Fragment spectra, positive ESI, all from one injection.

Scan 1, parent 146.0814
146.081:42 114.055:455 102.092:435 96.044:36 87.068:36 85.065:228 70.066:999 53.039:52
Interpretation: Main product ions: 114.055 C5H8NO2+, 102.092 C5H12NO+, 85.065 C5H9O+, 70.066 C4H8N+, 53.039 C4H5+. Composition C6H12NO3+; not identified further. Estimated probability 1.00. Eluted at 1.2 min.

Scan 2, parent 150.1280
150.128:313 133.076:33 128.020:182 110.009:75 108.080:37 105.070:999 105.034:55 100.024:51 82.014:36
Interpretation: Composition C10H16N+; not identified further. Estimated probability 0.98. Eluted at 1.2 min.

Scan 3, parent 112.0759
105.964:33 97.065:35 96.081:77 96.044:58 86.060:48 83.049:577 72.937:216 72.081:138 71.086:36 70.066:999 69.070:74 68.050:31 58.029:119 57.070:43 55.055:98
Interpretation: Composition C6H10NO+; not identified further. Estimated probability 1.00. Eluted at 1.3 min.
Possible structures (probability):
- 3-methyl-N-methylidenebut-2-enamide, C=NC(=O)C=C(C)C as [M+H]+, p=11%
- N-(hydroxymethyl)-3-methylbut-2-enamide, CC(C)=CC(=O)NCO as [M+H-H2O]+, p=4%
- not listed, p=85%

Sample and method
Organism: Homo sapiens
Acquired on: Q Exactive
Sample: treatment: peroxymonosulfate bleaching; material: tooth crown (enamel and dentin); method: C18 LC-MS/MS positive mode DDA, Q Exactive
Data set: phase 3 300 human teeth samples
Repository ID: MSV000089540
